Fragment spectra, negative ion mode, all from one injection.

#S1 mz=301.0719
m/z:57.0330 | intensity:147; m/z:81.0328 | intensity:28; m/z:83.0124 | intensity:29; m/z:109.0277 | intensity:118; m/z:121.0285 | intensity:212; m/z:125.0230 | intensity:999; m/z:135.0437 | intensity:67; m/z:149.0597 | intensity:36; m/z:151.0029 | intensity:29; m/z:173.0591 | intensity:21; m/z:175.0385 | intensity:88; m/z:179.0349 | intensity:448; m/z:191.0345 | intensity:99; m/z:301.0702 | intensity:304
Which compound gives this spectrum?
The ion is C16H13O6-.
Peaks:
- 301.0702 C16H13O6- (precursor)
- 191.0345 C10H7O4-
- 179.0349 C9H7O4-
- 175.0385 C10H7O3-
- 135.0437 C8H7O2-
- 125.0230 C6H5O3-
- 121.0285 C7H5O2-
- 109.0277 C6H5O2-
- 57.0330 C3H5O-

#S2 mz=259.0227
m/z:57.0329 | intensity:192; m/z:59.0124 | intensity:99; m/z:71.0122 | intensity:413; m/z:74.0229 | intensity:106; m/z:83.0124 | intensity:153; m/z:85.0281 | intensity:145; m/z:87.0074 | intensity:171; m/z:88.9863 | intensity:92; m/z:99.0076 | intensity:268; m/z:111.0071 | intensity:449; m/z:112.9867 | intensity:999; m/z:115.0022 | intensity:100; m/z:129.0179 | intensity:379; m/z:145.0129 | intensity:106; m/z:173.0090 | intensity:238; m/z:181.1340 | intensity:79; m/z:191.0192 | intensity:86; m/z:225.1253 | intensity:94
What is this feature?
Best formula C6H13O9P as [M-H]-; not identified further.
Peaks:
- 173.0090 C6H5O6- (loss of H7O3P)
- 145.0129 C5H5O5-
- 129.0179 C5H5O4-
- 115.0022 C4H3O4-
- 112.9867 C4HO4-
- 111.0071 C5H3O3-
- 99.0076 C4H3O3-
- 88.9863 C2HO4-
- 87.0074 C3H3O3-
- 85.0281 C4H5O2-
- 83.0124 C4H3O2-
- 71.0122 C3H3O2-
- 59.0124 C2H3O2-
- 57.0329 C3H5O-

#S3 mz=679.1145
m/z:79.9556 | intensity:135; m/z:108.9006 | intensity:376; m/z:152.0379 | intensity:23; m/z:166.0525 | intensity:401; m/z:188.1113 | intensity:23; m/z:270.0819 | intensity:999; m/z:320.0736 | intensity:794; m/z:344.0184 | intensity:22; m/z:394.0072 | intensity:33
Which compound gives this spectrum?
Not annotated.

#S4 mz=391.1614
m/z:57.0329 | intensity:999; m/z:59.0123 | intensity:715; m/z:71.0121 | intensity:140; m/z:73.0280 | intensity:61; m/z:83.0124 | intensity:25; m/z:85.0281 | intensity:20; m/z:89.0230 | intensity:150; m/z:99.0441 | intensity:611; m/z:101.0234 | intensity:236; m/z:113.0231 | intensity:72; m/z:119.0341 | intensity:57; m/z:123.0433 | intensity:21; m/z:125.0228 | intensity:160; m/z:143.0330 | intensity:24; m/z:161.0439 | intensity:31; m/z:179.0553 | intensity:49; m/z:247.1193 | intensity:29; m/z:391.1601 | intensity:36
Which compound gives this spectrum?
Ion C17H27O10-, likely [M-H]- of C17H28O10; structure open.
Peaks:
- 391.1601 C17H27O10- (precursor)
- 179.0553 C6H11O6-
- 125.0228 C6H5O3-
- 119.0341 C4H7O4-
- 113.0231 C5H5O3-
- 101.0234 C4H5O3-
- 99.0441 C5H7O2-
- 89.0230 C3H5O3-
- 73.0280 C3H5O2-
- 71.0121 C3H3O2-
- 59.0123 C2H3O2-
- 57.0329 C3H5O-
Ranked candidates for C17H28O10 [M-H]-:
- CC(C)=CCOC1OC(COC(=O)CC(C)(O)CC(=O)O)C(O)C(O)C1O (in silico), p=8%
- C=CC(C)(C)OC1OC(COC(=O)CC(C)(O)CC(=O)O)C(O)C(O)C1O (in silico), p=7%
- not listed, p=85%

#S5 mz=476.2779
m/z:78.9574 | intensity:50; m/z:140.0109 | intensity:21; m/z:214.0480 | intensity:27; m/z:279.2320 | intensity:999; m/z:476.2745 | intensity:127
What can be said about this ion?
Fragments are those of a lysophosphatidylethanolamine. Mass fits LPE 18:2, C23H44NO7P, as [M-H]-.
Peaks:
- 476.2745 C23H43NO7P- (precursor)
- 279.2320 C18H31O2-
- 78.9574 O3P-

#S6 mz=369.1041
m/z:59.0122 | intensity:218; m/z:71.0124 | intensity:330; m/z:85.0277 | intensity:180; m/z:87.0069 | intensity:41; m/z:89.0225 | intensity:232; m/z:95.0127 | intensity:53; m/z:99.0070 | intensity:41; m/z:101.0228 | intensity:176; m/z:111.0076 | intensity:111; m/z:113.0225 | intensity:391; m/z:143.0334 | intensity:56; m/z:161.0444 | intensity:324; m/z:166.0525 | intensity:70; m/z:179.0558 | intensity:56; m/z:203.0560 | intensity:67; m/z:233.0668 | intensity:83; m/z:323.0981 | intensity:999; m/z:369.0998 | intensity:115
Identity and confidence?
The ion is C13H21O12-.
Peaks:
- 369.0998 C13H21O12- (precursor)
- 323.0981 C12H19O10- (loss of CH2O2)
- 203.0560 C8H11O6-
- 179.0558 C6H11O6-
- 161.0444 C6H9O5-
- 143.0334 C6H7O4-
- 113.0225 C5H5O3-
- 111.0076 C5H3O3-
- 101.0228 C4H5O3-
- 99.0070 C4H3O3-
- 95.0127 C5H3O2-
- 89.0225 C3H5O3-
- 87.0069 C3H3O3-
- 85.0277 C4H5O2-
- 71.0124 C3H3O2-
- 59.0122 C2H3O2-

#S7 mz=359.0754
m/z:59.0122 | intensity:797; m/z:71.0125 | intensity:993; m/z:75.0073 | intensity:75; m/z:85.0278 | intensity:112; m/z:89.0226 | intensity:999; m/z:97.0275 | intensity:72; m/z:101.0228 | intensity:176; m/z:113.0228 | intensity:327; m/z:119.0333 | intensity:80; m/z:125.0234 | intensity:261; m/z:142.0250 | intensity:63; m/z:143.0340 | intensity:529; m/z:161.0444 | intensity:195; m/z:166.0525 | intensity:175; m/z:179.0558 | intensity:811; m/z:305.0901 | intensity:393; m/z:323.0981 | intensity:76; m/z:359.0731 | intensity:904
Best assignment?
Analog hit: Palatinose | OCC1OC(OCC2OC(O)(CO)C(O)C2O)C(O)C(O)C1O | [M+Cl]- | delta -18.0106 | -H2O. 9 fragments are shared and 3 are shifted. That gives C12H20ClO10-. Treat the relationship as a lead only.
Peaks:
- 359.0731 C12H20ClO10- (precursor)
- 323.0981 C12H19O10- (loss of HCl)
- 179.0558 C6H11O6-
- 161.0444 C6H9O5-
- 143.0340 C6H7O4-
- 125.0234 C6H5O3-
- 119.0333 C4H7O4-
- 113.0228 C5H5O3-
- 101.0228 C4H5O3-
- 89.0226 C3H5O3-
- 85.0278 C4H5O2-
- 71.0125 C3H3O2-
- 59.0122 C2H3O2-

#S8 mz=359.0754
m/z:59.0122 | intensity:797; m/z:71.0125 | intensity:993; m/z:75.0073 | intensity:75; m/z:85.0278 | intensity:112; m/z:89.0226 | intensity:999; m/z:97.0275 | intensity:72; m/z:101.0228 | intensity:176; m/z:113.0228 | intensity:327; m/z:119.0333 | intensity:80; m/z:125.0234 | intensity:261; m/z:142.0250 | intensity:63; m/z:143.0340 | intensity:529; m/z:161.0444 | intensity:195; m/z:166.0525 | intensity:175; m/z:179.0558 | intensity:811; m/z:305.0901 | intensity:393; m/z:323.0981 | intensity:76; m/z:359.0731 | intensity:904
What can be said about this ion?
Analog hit: Palatinose | OCC1OC(OCC2OC(O)(CO)C(O)C2O)C(O)C(O)C1O | [M+Cl]- | delta -18.0106 | -H2O. 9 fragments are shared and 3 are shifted. Ion formula C12H20ClO10-. The formula is firmer than the structure.
Peaks:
- 359.0731 C12H20ClO10- (precursor)
- 323.0981 C12H19O10- (loss of HCl)
- 179.0558 C6H11O6-
- 161.0444 C6H9O5-
- 143.0340 C6H7O4-
- 125.0234 C6H5O3-
- 119.0333 C4H7O4-
- 113.0228 C5H5O3-
- 101.0228 C4H5O3-
- 89.0226 C3H5O3-
- 85.0278 C4H5O2-
- 71.0125 C3H3O2-
- 59.0122 C2H3O2-
